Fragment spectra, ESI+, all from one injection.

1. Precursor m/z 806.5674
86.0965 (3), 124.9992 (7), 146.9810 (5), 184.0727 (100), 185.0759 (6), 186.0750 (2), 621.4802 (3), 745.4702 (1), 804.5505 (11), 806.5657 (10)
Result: C46H81NO8P+; most likely C46H80NO8P as [M+H]+. No structure assigned. Elutes at 592 s.
Assigned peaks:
124.9992: C2H6O4P+
184.0727: C5H15NO4P+
806.5657: C46H81NO8P+ (precursor)

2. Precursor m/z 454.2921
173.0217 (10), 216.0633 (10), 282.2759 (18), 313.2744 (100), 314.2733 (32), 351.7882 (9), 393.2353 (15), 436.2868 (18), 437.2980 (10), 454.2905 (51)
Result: [M+H]+ of LPE 16:0, C21H44NO7P (rule-based lipid annotation). Elutes at 433 s.
Assigned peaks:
282.2759: C18H36NO+
454.2905: C21H45NO7P+ (precursor)

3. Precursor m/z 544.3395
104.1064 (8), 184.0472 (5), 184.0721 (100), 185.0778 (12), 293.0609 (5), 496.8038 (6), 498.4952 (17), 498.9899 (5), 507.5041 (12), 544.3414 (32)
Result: LPC 20:4, C28H50NO7P, [M+H]+; lysophosphatidylcholine by its class-specific fragments. Elutes at 416 s.
Assigned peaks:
104.1064: C5H14NO+
184.0721: C5H15NO4P+
544.3414: C28H51NO7P+ (precursor)

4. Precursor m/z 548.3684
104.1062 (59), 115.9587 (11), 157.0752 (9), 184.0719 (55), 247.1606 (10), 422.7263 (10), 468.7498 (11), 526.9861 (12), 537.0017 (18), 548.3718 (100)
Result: lysophosphatidylcholine; LPC 20:2; C28H54NO7P; [M+H]+. Elutes at 467 s.
Assigned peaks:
104.1062: C5H14NO+
184.0719: C5H15NO4P+
548.3718: C28H55NO7P+ (precursor)

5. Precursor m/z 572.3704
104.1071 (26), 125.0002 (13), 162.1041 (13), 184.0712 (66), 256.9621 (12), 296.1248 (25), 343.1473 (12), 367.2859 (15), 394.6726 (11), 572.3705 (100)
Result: Level 3: LPC 22:4 | C30H54NO7P | [M+H]+. Elutes at 462 s.
Assigned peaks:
104.1071: C5H14NO+
125.0002: C2H6O4P+
184.0712: C5H15NO4P+
572.3705: C30H55NO7P+ (precursor)

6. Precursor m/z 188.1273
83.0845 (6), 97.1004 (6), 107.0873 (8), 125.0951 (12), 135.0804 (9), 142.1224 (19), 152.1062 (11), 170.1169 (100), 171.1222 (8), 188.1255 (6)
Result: C9H18NO3+; most likely C9H17NO3 as [M+H]+. No structure assigned. Likely class: Fatty Acyls. Elutes at 129 s.
Assigned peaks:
83.0845: C6H11+
97.1004: C7H13+ (C2H5NO3 lost)
125.0951: C8H13O+ (CH5NO2 lost)
135.0804: C9H11O+ (2 H2O + NH3 lost)
142.1224: C8H16NO+ (CH2O2 lost)
152.1062: C9H14NO+ (2 H2O lost)
170.1169: C9H16NO2+ (H2O lost)
188.1255: C9H18NO3+ (precursor)
Candidates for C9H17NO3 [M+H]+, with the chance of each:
9-amino-9-oxononanoic acid, NC(=O)CCCCCCCC(=O)O (43%)
8-amino-7-oxononanoic acid, CC(N)C(=O)CCCCCC(=O)O (7%)
8-amino-2-methyl-8-oxooctanoic acid, CC(CCCCCC(N)=O)C(=O)O (5%)
other (45%)

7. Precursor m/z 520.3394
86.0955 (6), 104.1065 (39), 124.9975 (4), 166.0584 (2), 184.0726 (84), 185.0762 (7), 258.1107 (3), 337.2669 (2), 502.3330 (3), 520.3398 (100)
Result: LPC 18:2, C26H50NO7P, [M+H]+; lysophosphatidylcholine by its class-specific fragments. Elutes at 422 s.
Assigned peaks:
86.0955: C5H12N+
104.1065: C5H14NO+
184.0726: C5H15NO4P+
520.3398: C26H51NO7P+ (precursor)

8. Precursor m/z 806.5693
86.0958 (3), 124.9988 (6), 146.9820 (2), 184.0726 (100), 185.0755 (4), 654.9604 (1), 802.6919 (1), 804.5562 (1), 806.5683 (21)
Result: Lipid PC 38:6 (C46H80NO8P, [M+H]+); chains and positions are not fixed. Elutes at 496 s.
Assigned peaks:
124.9988: C2H6O4P+
184.0726: C5H15NO4P+
806.5683: C46H81NO8P+ (precursor)

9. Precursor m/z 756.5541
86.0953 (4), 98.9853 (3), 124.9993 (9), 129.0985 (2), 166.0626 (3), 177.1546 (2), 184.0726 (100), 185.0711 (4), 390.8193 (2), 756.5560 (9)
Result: phosphatidylcholine; PC 34:3; C42H78NO8P; [M+H]+. Elutes at 465 s.
Assigned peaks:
124.9993: C2H6O4P+
184.0726: C5H15NO4P+
756.5560: C42H79NO8P+ (precursor)

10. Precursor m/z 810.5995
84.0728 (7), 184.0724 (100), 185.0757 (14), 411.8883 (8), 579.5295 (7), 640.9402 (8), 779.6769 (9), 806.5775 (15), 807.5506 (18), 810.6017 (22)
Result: PC 38:4, C46H84NO8P, [M+H]+; phosphatidylcholine by its class-specific fragments. Elutes at 400 s.
Assigned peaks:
184.0724: C5H15NO4P+
579.5295: C37H71O4+
810.6017: C46H85NO8P+ (precursor)

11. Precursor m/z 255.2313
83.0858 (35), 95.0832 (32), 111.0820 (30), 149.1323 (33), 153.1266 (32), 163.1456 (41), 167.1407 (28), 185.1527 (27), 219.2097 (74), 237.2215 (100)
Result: Ion formula C16H31O2+; adduct and structure open. Elutes at 556 s.
Assigned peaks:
83.0858: C6H11+
153.1266: C10H17O+
185.1527: C11H21O2+ (C5H10 lost)
219.2097: C16H27+ (2 H2O lost)
237.2215: C16H29O+ (H2O lost)

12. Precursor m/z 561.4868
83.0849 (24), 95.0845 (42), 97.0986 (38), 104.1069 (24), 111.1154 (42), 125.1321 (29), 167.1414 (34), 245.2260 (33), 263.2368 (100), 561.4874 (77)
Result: Ion formula C36H65O4+; adduct and structure open. Likely class: Fatty Acyls. Elutes at 576 s.
Assigned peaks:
83.0849: C6H11+
95.0845: C7H11+
111.1154: C8H15+
125.1321: C9H17+
167.1414: C11H19O+
245.2260: C18H29+
263.2368: C18H31O+
561.4874: C36H65O4+ (precursor)

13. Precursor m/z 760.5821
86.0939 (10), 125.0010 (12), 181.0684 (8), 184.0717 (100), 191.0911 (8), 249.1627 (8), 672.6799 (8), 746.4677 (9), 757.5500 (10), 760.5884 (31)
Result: PC 34:1, C42H82NO8P, [M+H]+; phosphatidylcholine by its class-specific fragments. Elutes at 386 s.
Assigned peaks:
184.0717: C5H15NO4P+
191.0911: C8H15O5+
249.1627: C19H21+
760.5884: C42H83NO8P+ (precursor)

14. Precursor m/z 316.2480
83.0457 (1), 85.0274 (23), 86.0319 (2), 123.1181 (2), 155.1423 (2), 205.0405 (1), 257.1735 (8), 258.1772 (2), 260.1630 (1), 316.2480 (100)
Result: Lipid: CAR 10:0 (C17H33NO4, [M+H]+). Elutes at 291 s.
Assigned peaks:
85.0274: C4H5O2+
155.1423: C10H19O+
257.1735: C14H25O4+ (C3H9N lost)
316.2480: C17H34NO4+ (precursor)

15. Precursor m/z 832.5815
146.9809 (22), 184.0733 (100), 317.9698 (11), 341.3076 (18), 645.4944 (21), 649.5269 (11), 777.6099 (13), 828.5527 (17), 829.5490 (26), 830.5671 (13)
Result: Ion formula C46H84NNaO8P+; adduct and structure open. Likely class: Glycerophospholipids. Another ion of the same compound would help confirm this. Elutes at 507 s.
Assigned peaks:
146.9809: C2H5NaO4P+
341.3076: C24H39N+•

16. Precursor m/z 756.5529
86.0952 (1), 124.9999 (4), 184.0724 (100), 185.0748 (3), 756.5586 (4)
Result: C42H79NO8P+; most likely C42H78NO8P as [M+H]+. No structure assigned. Elutes at 533 s.
Assigned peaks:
124.9999: C2H6O4P+
184.0724: C5H15NO4P+
756.5586: C42H79NO8P+ (precursor)

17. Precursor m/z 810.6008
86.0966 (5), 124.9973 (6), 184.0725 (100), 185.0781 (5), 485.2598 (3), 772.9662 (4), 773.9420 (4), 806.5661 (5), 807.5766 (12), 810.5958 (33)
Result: phosphatidylcholine; PC 38:4; C46H84NO8P; [M+H]+. Elutes at 444 s.
Assigned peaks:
86.0966: C5H12N+
184.0725: C5H15NO4P+
810.5958: C46H85NO8P+ (precursor)

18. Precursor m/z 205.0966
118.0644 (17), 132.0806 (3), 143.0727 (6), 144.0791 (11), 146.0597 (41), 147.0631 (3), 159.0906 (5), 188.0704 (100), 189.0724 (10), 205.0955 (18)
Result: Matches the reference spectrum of Tryptophan. Formula C11H12N2O2, ion [M+H]+, structure NC(Cc1c[nH]c2ccccc12)C(=O)O. The isomer O=C(O)CNCc1c[nH]c2ccccc12 fits about as well. Elutes at 83 s.
Assigned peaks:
118.0644: C8H8N+ (C3H5NO2 lost)
132.0806: C9H10N+ (C2H3NO2 lost)
144.0791: C10H10N+ (CH3NO2 lost)
146.0597: C9H8NO+ (C2H5NO lost)
159.0906: C10H11N2+ (CH2O2 lost)
188.0704: C11H10NO2+ (NH3 lost)
205.0955: C11H13N2O2+ (precursor)

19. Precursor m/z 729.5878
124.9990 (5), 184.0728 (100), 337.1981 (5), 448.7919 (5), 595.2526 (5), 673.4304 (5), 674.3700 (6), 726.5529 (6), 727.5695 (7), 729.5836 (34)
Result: SM 36:2;O2, C41H81N2O6P, [M+H]+; sphingomyelin by its class-specific fragments. Elutes at 507 s.
Assigned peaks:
124.9990: C2H6O4P+
184.0728: C5H15NO4P+
729.5836: C41H82N2O6P+ (precursor)

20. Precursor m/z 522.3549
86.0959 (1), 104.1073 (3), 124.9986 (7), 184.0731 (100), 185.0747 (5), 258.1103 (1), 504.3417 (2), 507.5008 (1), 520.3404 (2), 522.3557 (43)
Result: [M+H]+ of LPC 18:1, C26H52NO7P (rule-based lipid annotation). Elutes at 444 s.
Assigned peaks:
124.9986: C2H6O4P+
184.0731: C5H15NO4P+
522.3557: C26H53NO7P+ (precursor)

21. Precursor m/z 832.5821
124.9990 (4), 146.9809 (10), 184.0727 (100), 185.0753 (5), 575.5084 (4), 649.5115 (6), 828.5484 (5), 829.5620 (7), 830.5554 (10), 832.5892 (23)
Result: C48H83NO8P+; most likely C48H82NO8P as [M+H]+. No structure assigned. Likely class: Glycerophospholipids. Elutes at 583 s.
Assigned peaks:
124.9990: C2H6O4P+
184.0727: C5H15NO4P+
832.5892: C48H83NO8P+ (precursor)

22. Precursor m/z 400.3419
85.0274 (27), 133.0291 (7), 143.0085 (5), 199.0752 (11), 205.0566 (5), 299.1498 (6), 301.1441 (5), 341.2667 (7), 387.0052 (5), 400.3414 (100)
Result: acylcarnitine; CAR 16:0; C23H45NO4; [M+H]+. Elutes at 461 s.
Assigned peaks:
85.0274: C4H5O2+
341.2667: C20H37O4+ (C3H9N lost)
400.3414: C23H46NO4+ (precursor)

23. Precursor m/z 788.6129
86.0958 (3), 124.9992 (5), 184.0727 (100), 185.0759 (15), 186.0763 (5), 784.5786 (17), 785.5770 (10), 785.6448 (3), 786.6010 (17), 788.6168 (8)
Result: Fragments are those of a phosphatidylcholine. Mass fits PC 36:1, C44H86NO8P, as [M+H]+. Elutes at 599 s.
Assigned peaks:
124.9992: C2H6O4P+
184.0727: C5H15NO4P+
788.6168: C44H87NO8P+ (precursor)

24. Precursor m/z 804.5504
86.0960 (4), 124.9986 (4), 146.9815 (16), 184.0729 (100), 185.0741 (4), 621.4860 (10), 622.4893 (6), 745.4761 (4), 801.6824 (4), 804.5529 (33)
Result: Lipid PC 38:7 (C46H78NO8P, [M+H]+); chains and positions are not fixed. Elutes at 595 s.
Assigned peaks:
124.9986: C2H6O4P+
184.0729: C5H15NO4P+
804.5529: C46H79NO8P+ (precursor)

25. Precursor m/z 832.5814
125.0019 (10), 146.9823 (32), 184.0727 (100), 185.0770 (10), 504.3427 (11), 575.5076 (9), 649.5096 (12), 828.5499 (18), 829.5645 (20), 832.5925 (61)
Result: Ion formula C46H84NNaO8P+; adduct and structure open. Another ion of the same compound would help confirm this. Elutes at 537 s.

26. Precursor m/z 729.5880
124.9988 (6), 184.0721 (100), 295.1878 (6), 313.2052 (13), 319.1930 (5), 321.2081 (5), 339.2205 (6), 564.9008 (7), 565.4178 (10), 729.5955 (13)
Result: [M+H]+ of SM 36:2;O2, C41H81N2O6P (rule-based lipid annotation). Only the total of carbons and double bonds is known. Elutes at 559 s.
Assigned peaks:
124.9988: C2H6O4P+
184.0721: C5H15NO4P+
729.5955: C41H82N2O6P+ (precursor)

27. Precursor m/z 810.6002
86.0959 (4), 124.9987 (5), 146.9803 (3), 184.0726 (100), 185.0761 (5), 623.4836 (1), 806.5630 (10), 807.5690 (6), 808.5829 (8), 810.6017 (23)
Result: C46H85NO8P+; most likely C46H84NO8P as [M+H]+. No structure assigned. Likely class: Glycerophospholipids. Elutes at 607 s.
Assigned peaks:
86.0959: C5H12N+
124.9987: C2H6O4P+
184.0726: C5H15NO4P+
810.6017: C46H85NO8P+ (precursor)

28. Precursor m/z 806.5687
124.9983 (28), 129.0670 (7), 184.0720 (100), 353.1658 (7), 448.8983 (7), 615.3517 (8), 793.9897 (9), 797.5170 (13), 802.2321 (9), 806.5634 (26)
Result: Lipid: PC 38:6 (C46H80NO8P, [M+H]+). Elutes at 406 s.
Assigned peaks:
124.9983: C2H6O4P+
184.0720: C5H15NO4P+
806.5634: C46H81NO8P+ (precursor)

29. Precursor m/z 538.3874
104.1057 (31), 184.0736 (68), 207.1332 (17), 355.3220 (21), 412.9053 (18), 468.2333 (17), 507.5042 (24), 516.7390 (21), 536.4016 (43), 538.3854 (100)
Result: [M+H]+ of LPC 19:0, C27H56NO7P (rule-based lipid annotation). Elutes at 520 s.
Assigned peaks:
104.1057: C5H14NO+
355.3220: C25H41N+•
538.3854: C27H57NO7P+ (precursor)

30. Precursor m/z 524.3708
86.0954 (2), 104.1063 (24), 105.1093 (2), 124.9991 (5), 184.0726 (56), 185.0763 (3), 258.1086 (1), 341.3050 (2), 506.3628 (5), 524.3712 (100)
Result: LPC 18:0, C26H54NO7P, [M+H]+; lysophosphatidylcholine by its class-specific fragments. Elutes at 493 s.
Assigned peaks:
104.1063: C5H14NO+
124.9991: C2H6O4P+
184.0726: C5H15NO4P+
524.3712: C26H55NO7P+ (precursor)

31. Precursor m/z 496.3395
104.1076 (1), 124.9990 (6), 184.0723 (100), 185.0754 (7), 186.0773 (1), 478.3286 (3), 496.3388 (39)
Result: Ion formula C24H51NO7P+; adduct and structure open. Likely class: Glycerophospholipids. Elutes at 426 s.
Assigned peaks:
124.9990: C2H6O4P+
184.0723: C5H15NO4P+
496.3388: C24H51NO7P+ (precursor)

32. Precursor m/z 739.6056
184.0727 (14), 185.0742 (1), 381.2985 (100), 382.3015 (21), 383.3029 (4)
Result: Ion formula C42H84NaO8+; adduct and structure open. Elutes at 614 s.
Assigned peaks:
184.0727: C9H12O4+•
381.2985: C23H41O4+

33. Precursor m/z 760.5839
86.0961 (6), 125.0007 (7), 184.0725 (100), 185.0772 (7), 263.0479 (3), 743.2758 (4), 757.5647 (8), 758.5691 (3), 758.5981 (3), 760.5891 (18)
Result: Lipid: PC 34:1 (C42H82NO8P, [M+H]+). Elutes at 425 s.
Assigned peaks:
86.0961: C5H12N+
184.0725: C5H15NO4P+
760.5891: C42H83NO8P+ (precursor)

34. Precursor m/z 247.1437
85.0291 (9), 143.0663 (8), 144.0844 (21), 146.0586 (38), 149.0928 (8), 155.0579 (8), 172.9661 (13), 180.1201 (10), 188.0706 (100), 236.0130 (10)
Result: Ion formula C14H19N2O2+; adduct and structure open. Elutes at 99 s.
Assigned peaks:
146.0586: C9H8NO+
188.0706: C11H10NO2+ (C3H9N lost)

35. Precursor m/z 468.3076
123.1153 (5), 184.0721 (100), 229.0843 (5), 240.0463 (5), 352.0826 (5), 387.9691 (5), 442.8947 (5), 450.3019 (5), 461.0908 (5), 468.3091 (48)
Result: Level 3: LPC 14:0 | C22H46NO7P | [M+H]+. Branching and the place of the chain on the backbone are not determined. Elutes at 375 s.
Assigned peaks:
123.1153: C9H15+
184.0721: C5H15NO4P+
468.3091: C22H47NO7P+ (precursor)

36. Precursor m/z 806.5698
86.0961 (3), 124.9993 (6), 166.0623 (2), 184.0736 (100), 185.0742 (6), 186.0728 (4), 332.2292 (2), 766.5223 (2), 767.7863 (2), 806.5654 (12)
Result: Fragments are those of a phosphatidylcholine. Mass fits PC 38:6, C46H80NO8P, as [M+H]+. Elutes at 464 s.
Assigned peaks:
124.9993: C2H6O4P+
806.5654: C46H81NO8P+ (precursor)

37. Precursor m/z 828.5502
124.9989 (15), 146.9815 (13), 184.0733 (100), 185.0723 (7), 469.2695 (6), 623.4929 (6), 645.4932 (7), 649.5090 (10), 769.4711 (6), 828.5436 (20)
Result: Ion formula C46H80NNaO8P+; adduct and structure open. Another ion of the same compound would help confirm this. Elutes at 566 s.
Assigned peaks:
146.9815: C2H5NaO4P+
769.4711: C43H71NaO8P+ (C3H9N lost)
828.5436: C46H80NNaO8P+ (precursor)

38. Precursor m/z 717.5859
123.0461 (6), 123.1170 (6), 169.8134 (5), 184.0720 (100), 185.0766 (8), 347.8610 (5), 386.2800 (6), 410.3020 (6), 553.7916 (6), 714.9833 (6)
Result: SM 35:1;O2, C40H81N2O6P, [M+H]+; sphingomyelin by its class-specific fragments. Elutes at 599 s.
Assigned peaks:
123.1170: C9H15+
184.0720: C5H15NO4P+
410.3020: C20H45NO5P+

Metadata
MS platform: maXis 4G
Run type: blank
Data set: Nobel twin study blood plasma
Keywords: blood, serum, twins, NAFLD, Cirrhosis
Repository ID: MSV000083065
